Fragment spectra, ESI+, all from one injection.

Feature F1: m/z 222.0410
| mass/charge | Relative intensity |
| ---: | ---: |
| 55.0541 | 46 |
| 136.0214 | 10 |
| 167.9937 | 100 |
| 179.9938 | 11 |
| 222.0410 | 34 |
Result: Composition C11H12NS2+; not identified further. Likely class: Benzothiazoles. (p = 0.97). Elutes at 515 s.
Peak assignments: 55.0541 C4H7+ | 136.0214 C7H6NS+ (loss of C4H6S) | 167.9937 C7H6NS2+ (loss of C4H6) | 179.9938 C8H6NS2+ (loss of C3H6) | 222.0410 precursor

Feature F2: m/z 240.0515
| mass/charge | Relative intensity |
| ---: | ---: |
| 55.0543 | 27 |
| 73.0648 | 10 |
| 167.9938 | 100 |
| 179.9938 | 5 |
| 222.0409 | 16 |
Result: C11H14NOS2+; most likely C11H13NOS2 as [M+H]+. No structure assigned. Likely class: Benzothiazoles. (p = 0.97). Elutes at 514 s.
Chance of each structure for C11H13NOS2 [M+H]+: 3-(1,3-benzothiazol-2-ylsulfanyl)butan-2-ol, CC(O)C(C)Sc1nc2ccccc2s1 (0.23) | 1-(1,3-benzothiazol-2-ylsulfanyl)butan-2-ol, CCC(O)CSc1nc2ccccc2s1 (0.16) | 4-(1,3-benzothiazol-2-ylsulfanyl)butan-2-ol, CC(O)CCSc1nc2ccccc2s1 (0.05) | none of these (0.56)
Peak assignments: 55.0543 C4H7+ | 73.0648 C4H9O+ | 167.9938 C7H6NS2+ (loss of C4H8O) | 179.9938 C8H6NS2+ (loss of C3H8O) | 222.0409 C11H12NS2+ (loss of H2O)

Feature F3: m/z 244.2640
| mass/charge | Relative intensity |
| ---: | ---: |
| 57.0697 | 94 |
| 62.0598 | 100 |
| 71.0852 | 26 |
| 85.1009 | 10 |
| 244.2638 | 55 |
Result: Composition C15H34NO+; not identified further. (p = 1.00). Elutes at 518 s.
Peak assignments: 57.0697 C4H9+ | 62.0598 C2H8NO+ | 71.0852 C5H11+ | 85.1009 C6H13+ | 244.2638 precursor

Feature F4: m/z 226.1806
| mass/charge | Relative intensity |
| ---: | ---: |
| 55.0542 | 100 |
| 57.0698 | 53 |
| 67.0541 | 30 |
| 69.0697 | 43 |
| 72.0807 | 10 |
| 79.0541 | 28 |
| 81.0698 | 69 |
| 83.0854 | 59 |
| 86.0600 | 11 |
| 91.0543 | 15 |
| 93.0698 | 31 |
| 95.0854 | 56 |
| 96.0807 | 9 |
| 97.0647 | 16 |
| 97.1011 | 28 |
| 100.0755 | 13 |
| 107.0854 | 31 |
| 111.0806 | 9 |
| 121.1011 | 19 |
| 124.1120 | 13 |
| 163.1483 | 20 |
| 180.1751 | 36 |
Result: Composition C13H24NO2+; not identified further. (p = 1.00). Elutes at 518 s.
Peak assignments: 55.0542 C4H7+ | 57.0698 C4H9+ | 67.0541 C5H7+ | 69.0697 C5H9+ | 72.0807 C4H10N+ | 79.0541 C6H7+ | 81.0698 C6H9+ | 83.0854 C6H11+ | 86.0600 C4H8NO+ | 91.0543 C7H7+ | 93.0698 C7H9+ | 95.0854 C7H11+ | 96.0807 C6H10N+ | 97.0647 C6H9O+ | 97.1011 C7H13+ | 100.0755 C5H10NO+ | 107.0854 C8H11+ | 111.0806 C7H11O+ | 121.1011 C9H13+ | 124.1120 C8H14N+ | 163.1483 C12H19+ (loss of CH5NO2) | 180.1751 C12H22N+ (loss of CH2O2)

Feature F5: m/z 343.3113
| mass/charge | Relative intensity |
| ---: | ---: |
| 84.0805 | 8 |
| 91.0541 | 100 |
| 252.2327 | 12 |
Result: Composition C23H39N2+; not identified further. (p = 0.92). Elutes at 515 s.
Chance of each structure for C23H38N2 [M+H]+: 1-benzyl-3-dodecyl-2-methyl-2H-imidazole, CCCCCCCCCCCCN1C=CN(Cc2ccccc2)C1C (0.11) | none of these (0.89)
Peak assignments: 84.0805 C5H10N+ | 91.0541 C7H7+

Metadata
Source: Escherichia coli
Mass spectrometer: Orbitrap ID-X
Preparation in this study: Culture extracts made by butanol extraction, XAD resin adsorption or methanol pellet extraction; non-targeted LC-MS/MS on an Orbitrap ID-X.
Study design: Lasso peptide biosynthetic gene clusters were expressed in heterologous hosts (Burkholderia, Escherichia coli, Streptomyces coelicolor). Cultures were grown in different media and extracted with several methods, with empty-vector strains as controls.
Method: Orbitrap ID-X LC-MS/MS
Medium: M20
Extract: methanol pellet extraction
Dataset: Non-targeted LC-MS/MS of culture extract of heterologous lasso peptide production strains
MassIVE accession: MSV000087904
